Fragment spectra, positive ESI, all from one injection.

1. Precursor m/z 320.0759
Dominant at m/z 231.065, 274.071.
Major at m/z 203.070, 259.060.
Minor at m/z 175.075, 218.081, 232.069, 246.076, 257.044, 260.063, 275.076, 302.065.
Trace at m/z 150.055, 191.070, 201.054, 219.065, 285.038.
C15H14NO7+; most likely C15H13NO7 as [M+H]+. No structure assigned. Retention time: 145 s.
Assigned peaks: m/z 175.075 C11H11O2+; m/z 203.070 C12H11O3+; m/z 218.081 C12H12NO3+; m/z 231.065 C13H11O4+; m/z 246.076 C13H12NO4+; m/z 257.044 C14H9O5+; m/z 259.060 C14H11O5+; m/z 274.071 C14H12NO5+; m/z 302.065 C15H12NO6+

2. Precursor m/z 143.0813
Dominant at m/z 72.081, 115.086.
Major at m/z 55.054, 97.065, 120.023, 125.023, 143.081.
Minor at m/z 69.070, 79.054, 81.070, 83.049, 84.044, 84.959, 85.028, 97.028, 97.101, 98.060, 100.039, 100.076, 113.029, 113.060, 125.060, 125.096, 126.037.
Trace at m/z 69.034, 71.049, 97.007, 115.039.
C6H11N2O2+; most likely C6H10N2O2 as [M+H]+. No structure assigned. Retention time: 44 s.
Structure candidates for C6H10N2O2 [M+H]+, most likely first: AC1LGXVR, CC(C)C1NC(=O)NC1=O: 24%; none of these: 76%
Assigned peaks: m/z 55.054 C4H7+; m/z 69.070 C5H9+; m/z 72.081 C4H10N+; m/z 83.049 C5H7O+; m/z 84.044 C4H6NO+; m/z 85.028 C4H5O2+; m/z 97.028 C5H5O2+; m/z 98.060 C5H8NO+; m/z 100.039 C4H6NO2+; m/z 100.076 C5H10NO+; m/z 115.086 C5H11N2O+; m/z 143.081 precursor

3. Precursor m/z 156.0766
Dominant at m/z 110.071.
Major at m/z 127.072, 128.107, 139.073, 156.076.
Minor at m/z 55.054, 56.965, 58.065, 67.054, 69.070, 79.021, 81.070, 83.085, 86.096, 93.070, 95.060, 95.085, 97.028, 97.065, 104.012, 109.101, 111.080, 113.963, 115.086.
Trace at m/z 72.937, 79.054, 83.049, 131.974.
C6H10N3O2+; most likely C6H9N3O2 as [M+H]+. No structure assigned. Retention time: 19 s.
Structure candidates for C6H9N3O2 [M+H]+, most likely first: histidine, NC(Cc1c[nH]cn1)C(=O)O: 47%; none of these: 53%
Assigned peaks: m/z 55.054 C4H7+; m/z 58.065 C3H8N+; m/z 67.054 C5H7+; m/z 69.070 C5H9+; m/z 95.060 C5H7N2+; m/z 97.028 C5H5O2+; m/z 110.071 C5H8N3+; m/z 139.073 C6H9N3O+•; m/z 156.076 precursor

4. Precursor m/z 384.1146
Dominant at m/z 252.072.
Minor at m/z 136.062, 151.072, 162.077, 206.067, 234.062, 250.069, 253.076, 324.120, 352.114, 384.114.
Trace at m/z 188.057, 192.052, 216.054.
Putatively S-N6-succinyladenosine (C14H17N5O8, [M+H]+): C1(O)C(CO)OC(n2cnc3c(NC(CC(=O)O)C(=O)O)ncnc32)C1O. Class: Purine nucleosides. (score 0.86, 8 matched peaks). Retention time: 35 s.
Assigned peaks: m/z 136.062 C5H6N5+ protonated adenine; m/z 162.077 C7H8N5+; m/z 188.057 C8H6N5O+; m/z 192.052 C7H6N5O2+; m/z 206.067 C8H8N5O2+; m/z 234.062 C9H8N5O3+; m/z 252.072 C9H10N5O4+ (*n1cnc2c(NC(CC(=O)O)C(=O)O)ncnc21); m/z 384.114 precursor

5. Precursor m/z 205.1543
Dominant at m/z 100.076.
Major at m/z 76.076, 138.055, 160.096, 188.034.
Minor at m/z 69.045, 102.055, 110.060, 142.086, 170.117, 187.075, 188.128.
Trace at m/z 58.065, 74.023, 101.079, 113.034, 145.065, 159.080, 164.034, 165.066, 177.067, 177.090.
The ion is C9H21N2O3+. Retention time: 34 s.
Structure candidates for C9H20N2O3 [M+H]+, most likely first: N-(3-aminopropyl)-2,4-dihydroxy-3,3-dimethylbutanamide, CC(C)(CO)C(O)C(=O)NCCCN: 10%; none of these: 90%
Assigned peaks: m/z 69.045 C3H5N2+; m/z 76.076 C3H10NO+; m/z 100.076 C5H10NO+; m/z 102.055 C4H8NO2+; m/z 110.060 C6H8NO+; m/z 142.086 C7H12NO2+; m/z 160.096 C7H14NO3+; m/z 170.117 C9H16NO2+; m/z 188.128 C9H18NO3+

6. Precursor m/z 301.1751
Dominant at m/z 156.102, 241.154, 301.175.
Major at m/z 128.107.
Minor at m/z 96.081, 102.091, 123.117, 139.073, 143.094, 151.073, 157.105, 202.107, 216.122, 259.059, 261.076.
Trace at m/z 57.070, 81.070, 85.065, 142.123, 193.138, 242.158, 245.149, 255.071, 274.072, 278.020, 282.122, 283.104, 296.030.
Best formula C14H24N2O5 as [M+H]+; not identified further. Retention time: 161 s.
Assigned peaks: m/z 96.081 C6H10N+; m/z 102.091 C5H12NO+; m/z 123.117 C9H15+; m/z 128.107 C7H14NO+; m/z 156.102 C8H14NO2+; m/z 202.107 C9H16NO4+; m/z 216.122 C10H18NO4+; m/z 241.154 C12H21N2O3+; m/z 301.175 precursor

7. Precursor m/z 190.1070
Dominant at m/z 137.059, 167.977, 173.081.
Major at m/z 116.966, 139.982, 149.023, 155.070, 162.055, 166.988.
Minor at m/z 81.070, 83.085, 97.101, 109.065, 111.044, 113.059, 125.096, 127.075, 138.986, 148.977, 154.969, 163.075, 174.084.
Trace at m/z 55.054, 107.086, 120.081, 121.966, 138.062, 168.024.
C8H16NO4+; most likely C8H12O4 as [M+NH4]+. No structure assigned. Retention time: 71 s.
Assigned peaks: m/z 81.070 C6H9+; m/z 83.085 C6H11+; m/z 97.101 C7H13+; m/z 109.065 C7H9O+; m/z 111.044 C6H7O2+; m/z 113.059 C6H9O2+; m/z 127.075 C7H11O2+; m/z 137.059 C8H9O2+; m/z 155.070 C8H11O3+; m/z 173.081 C8H13O4+

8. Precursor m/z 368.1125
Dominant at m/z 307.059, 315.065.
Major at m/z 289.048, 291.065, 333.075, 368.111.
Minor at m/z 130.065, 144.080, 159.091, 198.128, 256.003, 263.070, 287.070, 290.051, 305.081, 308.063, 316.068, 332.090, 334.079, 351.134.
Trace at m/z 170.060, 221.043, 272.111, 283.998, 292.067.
C20H18NO6+; most likely C20H17NO6 as [M+H]+. No structure assigned. Retention time: 165 s.
Structure candidates for C20H17NO6 [M+H]+, most likely first: CC(O)C1(N)CC(=O)c2c(O)c3c(c(O)c2C1)C(=O)c1ccccc1C3=O (in silico): 9%; CC(=O)C1Cc2c(O)c3c(c(O)c2C(N)(O)C1)C(=O)c1ccccc1C3=O: 5%; NCC(=O)C1Cc2c(O)c3c(c(O)c2C(O)C1)C(=O)c1ccccc1C3=O: 5%; none of these: 81%
Assigned peaks: m/z 130.065 C9H8N+; m/z 144.080 C10H10N+; m/z 263.070 C17H11O3+; m/z 287.070 C19H11O3+; m/z 291.065 C18H11O4+; m/z 305.081 C19H13O4+; m/z 307.059 C18H11O5+; m/z 315.065 C20H11O4+; m/z 332.090 C20H14NO4+; m/z 333.075 C20H13O5+; m/z 368.111 precursor

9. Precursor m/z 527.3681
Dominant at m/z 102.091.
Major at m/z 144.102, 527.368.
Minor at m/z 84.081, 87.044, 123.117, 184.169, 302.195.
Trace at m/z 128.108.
C28H51N2O7+; most likely C28H50N2O7 as [M+H]+. No structure assigned. Retention time: 153 s.
Structure candidates for C28H50N2O7 [M+H]+, most likely first: CC(=O)OCCN1C(C)(C)CC(OC(=O)CCC(=O)OC2CC(C)(C)N(CCO)C(C)(C)C2)CC1(C)C (in silico): 13%; none of these: 87%
Assigned peaks: m/z 84.081 C5H10N+; m/z 87.044 C4H7O2+; m/z 102.091 C5H12NO+; m/z 123.117 C9H15+; m/z 144.102 C7H14NO2+; m/z 184.169 C11H22NO+; m/z 302.195 C15H28NO5+; m/z 527.368 precursor

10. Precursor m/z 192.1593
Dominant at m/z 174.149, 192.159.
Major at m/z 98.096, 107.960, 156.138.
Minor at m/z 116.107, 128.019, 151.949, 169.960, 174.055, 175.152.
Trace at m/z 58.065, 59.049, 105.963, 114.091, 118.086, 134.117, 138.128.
C9H22NO3+; most likely C9H21NO3 as [M+H]+. No structure assigned. Retention time: 17 s.
Structure candidates for C9H21NO3 [M+H]+, most likely first: Triisopropanolamine, CC(O)CN(CC(C)O)CC(C)O: 42%; 1-[2-hydroxypropan-2-yl(1-hydroxypropyl)amino]propan-1-ol, CCC(O)N(C(O)CC)C(C)(C)O: 5%; none of these: 53%
Assigned peaks: m/z 59.049 C3H7O+; m/z 98.096 C6H12N+; m/z 116.107 C6H14NO+; m/z 156.138 C9H18NO+; m/z 174.149 C9H20NO2+; m/z 192.159 precursor

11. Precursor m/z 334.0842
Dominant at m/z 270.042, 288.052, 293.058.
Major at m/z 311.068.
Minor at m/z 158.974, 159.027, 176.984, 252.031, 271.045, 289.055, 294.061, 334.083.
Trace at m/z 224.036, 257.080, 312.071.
Unassigned. Retention time: 42 s.

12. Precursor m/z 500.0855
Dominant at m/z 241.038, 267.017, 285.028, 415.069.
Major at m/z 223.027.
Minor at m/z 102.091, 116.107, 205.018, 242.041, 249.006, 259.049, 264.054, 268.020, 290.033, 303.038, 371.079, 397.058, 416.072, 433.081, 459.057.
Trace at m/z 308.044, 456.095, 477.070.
Unassigned. Retention time: 165 s.

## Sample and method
Species: Alternaria
MS platform: Q Exactive
Run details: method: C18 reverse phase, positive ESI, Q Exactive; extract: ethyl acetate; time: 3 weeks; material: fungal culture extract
Study: Chemical and Genetic Fungal Diversity
Keywords: LCMS, ALTERNARIA
